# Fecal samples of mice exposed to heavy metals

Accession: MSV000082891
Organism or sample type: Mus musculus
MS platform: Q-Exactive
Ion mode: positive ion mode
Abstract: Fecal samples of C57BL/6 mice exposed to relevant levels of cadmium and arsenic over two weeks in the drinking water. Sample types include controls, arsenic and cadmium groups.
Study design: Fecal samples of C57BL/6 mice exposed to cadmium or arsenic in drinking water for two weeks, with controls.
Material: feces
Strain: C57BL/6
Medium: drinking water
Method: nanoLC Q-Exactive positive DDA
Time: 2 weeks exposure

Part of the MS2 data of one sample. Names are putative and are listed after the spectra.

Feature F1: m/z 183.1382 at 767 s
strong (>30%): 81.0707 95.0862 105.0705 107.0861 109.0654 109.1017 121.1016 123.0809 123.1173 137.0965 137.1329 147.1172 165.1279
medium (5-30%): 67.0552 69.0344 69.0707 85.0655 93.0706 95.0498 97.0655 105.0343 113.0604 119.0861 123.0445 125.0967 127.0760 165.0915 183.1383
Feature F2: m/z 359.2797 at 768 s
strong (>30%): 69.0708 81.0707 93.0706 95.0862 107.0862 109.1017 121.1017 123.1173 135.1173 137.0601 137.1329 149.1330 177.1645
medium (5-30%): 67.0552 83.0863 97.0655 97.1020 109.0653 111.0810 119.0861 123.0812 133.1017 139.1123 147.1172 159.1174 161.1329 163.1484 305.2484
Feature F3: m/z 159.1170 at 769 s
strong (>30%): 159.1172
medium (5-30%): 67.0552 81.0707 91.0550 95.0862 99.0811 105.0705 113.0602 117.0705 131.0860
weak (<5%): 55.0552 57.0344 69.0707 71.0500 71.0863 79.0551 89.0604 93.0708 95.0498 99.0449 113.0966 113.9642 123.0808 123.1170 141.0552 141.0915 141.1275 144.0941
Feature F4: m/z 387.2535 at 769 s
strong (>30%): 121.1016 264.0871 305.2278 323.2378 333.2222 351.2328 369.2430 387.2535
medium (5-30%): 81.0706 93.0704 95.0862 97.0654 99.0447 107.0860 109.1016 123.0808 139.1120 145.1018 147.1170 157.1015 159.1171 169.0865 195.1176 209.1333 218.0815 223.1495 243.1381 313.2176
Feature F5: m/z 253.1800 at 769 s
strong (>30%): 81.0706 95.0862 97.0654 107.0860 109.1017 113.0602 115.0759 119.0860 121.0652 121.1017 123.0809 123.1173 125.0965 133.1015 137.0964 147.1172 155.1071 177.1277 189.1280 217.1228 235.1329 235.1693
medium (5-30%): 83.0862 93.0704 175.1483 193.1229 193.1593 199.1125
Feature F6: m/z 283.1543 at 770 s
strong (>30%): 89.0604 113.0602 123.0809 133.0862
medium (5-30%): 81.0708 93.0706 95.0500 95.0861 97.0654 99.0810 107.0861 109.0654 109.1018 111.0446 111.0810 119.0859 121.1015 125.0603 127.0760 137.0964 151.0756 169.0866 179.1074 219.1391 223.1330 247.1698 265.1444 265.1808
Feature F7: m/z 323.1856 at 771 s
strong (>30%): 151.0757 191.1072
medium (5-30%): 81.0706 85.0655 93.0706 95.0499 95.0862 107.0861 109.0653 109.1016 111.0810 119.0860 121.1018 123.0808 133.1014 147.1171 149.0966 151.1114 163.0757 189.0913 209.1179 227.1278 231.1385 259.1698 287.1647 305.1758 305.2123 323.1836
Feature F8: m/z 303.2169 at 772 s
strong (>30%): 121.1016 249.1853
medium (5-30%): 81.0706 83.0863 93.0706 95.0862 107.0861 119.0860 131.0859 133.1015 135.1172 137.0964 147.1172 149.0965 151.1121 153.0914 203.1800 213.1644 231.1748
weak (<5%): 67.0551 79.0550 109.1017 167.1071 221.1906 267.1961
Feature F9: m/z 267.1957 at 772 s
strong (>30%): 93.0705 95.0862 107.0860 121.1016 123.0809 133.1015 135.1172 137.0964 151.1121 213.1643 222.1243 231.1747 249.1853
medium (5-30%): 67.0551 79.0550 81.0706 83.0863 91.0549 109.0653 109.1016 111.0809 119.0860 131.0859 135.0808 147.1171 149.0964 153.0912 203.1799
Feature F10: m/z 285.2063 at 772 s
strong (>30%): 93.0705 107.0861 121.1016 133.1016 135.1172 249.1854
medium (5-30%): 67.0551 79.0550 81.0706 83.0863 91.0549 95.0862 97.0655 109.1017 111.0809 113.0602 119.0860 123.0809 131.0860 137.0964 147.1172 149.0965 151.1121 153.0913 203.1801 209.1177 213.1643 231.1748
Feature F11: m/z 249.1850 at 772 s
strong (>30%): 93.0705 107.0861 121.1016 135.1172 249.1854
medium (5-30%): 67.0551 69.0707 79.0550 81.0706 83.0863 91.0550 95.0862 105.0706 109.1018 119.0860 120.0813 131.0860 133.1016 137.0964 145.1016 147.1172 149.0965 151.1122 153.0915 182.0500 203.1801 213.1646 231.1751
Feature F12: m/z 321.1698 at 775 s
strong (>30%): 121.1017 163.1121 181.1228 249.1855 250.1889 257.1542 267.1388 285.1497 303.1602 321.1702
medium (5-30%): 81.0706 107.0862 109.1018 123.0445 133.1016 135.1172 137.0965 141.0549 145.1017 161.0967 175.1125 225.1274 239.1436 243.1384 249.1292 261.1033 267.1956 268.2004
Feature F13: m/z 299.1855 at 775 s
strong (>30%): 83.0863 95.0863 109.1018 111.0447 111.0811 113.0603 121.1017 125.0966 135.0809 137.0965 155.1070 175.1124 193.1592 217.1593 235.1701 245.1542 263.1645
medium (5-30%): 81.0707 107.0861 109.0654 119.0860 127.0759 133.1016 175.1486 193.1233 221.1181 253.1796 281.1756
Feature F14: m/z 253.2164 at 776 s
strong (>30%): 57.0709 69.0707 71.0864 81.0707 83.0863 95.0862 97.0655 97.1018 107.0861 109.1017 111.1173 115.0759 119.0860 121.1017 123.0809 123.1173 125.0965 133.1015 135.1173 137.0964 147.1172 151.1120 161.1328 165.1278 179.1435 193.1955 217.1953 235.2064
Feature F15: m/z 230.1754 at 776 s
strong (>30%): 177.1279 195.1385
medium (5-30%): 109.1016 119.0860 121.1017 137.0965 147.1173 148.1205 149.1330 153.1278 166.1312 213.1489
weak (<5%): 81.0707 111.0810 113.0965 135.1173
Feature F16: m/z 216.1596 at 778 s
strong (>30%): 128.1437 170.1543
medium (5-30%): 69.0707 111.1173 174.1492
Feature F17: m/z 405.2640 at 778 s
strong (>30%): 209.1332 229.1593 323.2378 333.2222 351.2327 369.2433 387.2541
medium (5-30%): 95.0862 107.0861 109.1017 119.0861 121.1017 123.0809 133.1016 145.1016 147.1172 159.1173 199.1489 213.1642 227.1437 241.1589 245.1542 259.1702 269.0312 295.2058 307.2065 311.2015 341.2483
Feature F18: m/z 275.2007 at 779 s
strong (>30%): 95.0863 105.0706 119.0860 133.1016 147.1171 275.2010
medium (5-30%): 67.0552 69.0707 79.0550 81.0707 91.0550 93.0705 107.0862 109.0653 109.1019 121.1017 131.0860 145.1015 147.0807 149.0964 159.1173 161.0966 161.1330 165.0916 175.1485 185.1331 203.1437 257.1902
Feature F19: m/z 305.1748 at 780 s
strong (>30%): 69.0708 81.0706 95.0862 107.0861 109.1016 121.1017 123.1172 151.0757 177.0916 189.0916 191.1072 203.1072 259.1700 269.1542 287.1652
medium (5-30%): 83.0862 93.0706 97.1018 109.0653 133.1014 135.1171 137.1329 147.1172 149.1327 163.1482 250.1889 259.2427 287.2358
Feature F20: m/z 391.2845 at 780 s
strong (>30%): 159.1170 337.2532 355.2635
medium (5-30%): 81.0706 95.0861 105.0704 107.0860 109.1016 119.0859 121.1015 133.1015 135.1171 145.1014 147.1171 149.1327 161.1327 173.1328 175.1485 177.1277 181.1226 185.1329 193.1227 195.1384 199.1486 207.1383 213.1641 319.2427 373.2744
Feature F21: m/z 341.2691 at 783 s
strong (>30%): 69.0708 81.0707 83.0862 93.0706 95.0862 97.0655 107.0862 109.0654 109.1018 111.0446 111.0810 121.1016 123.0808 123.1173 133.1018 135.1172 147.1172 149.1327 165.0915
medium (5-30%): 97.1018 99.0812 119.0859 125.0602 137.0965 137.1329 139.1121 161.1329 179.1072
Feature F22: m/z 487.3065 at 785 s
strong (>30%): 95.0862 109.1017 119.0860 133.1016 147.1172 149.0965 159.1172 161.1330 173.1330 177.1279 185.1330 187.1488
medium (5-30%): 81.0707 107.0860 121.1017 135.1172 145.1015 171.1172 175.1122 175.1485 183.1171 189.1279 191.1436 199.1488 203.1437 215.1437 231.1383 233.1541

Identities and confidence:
F1 (183.1382): Ion C11H19O2+, likely [M+H]+ of C11H18O2; structure open.
F2 (359.2797): Ion C20H39O5+, likely [M+H]+ of C20H38O5; structure open.
F3 (159.1170): Composition C12H15+; not identified further.
F4 (387.2535): Composition C24H35O4+; not identified further. Likely class: Steroids and steroid derivatives. Confidence 1.00.
F5 (253.1800): Composition C15H25O3+; not identified further.
F6 (283.1543): Composition C15H23O5+; not identified further.
F7 (323.1856): Ion C18H27O5+, likely [M+H]+ of C18H26O5; structure open.
F8 (303.2169): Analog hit: 13,14-dihydro Prostaglandin F1-alpha | CCCCCC(O)CCC1C(O)CC(O)C1CCCCCCC(=O)O | [M+H]+ | delta -56.0626 | -C4H8. Formula C16H30O5, [M+H]+. The formula is firmer than the structure.
F9 (267.1957): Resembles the [M+H-2H2O]+ spectrum of FA 18:2;O3 (m/z 293.2111); the precursor differs by -C2H2. Ion formula C16H27O3+. The scaffold is a hypothesis.
F10 (285.2063): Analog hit: FA 18:2;O3 | [M+H-H2O]+ | delta -26.0157 | -C2H2. Ion formula C16H29O4+. The formula is firmer than the structure.
F11 (249.1850): Level 4: C16H25O2+. Possibly an in-source product of F8.
F12 (321.1698): Ion C18H25O5+, likely [M+H]+ of C18H24O5; structure open.
F13 (299.1855): Composition C16H27O5+; not identified further. Confidence 0.99.
F14 (253.2164): Composition C16H29O2+; not identified further. Confidence 1.00.
F15 (230.1754): Ion C12H24NO3+, likely [M+NH4]+ of C12H20O3; structure open. Likely class: Lactones. Confidence 0.95.
F16 (216.1596): Composition C11H22NO3+; not identified further. Likely class: Carboxylic acids and derivatives. Confidence 1.00.
F17 (405.2640): Ion C24H37O5+, likely [M+H]+ of C24H36O5; structure open. Likely class: Steroids and steroid derivatives. Confidence 0.91.
Chance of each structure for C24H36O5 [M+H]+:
  0.10 7beta-hydroxy-3,12-dioxo-5beta-cholan-24-oate, CC(CCC(=O)O)C1CCC2C3C(O)CC4CC(=O)CCC4(C)C3CC(=O)C12C
  0.90 other
F18 (275.2007): Composition C18H27O2+; not identified further. Likely class: Fatty Acyls.
F19 (305.1748): Composition C18H25O4+; not identified further. Confidence 1.00.
F20 (391.2845): Ion C24H39O4+, likely [M+H]+ of C24H38O4; structure open.
Chance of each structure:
  0.16 CC(CCC(=O)O)C1CCC2C3CC(=O)C4CC(O)CCC4(C)C3CCC12C as [M+H]+
  0.06 3beta,7beta-Dihydroxychol-5-en-24-oic Acid, CC(CCC(=O)O)C1CCC2C3C(O)C=C4CC(O)CCC4(C)C3CCC12C as [M+H]+
  0.04 Muricholic acid, CC(CCC(=O)O)C1CCC2C3C(O)C(O)C4CC(O)CCC4(C)C3CCC12C as [M+H-H2O]+
  0.04 12alpha-hydroxy-3-oxo-5beta-cholan-24-oate, CC(CCC(=O)O)C1CCC2C3CCC4CC(=O)CCC4(C)C3CC(O)C12C as [M+H]+
  0.70 other
F21 (341.2691): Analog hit: FA 18:1;O2 | [M+H-H2O]+ | delta +44.0262 | +C2H4O. That gives C20H37O4+. The scaffold is a hypothesis.
F22 (487.3065): Composition C29H43O6+; not identified further.
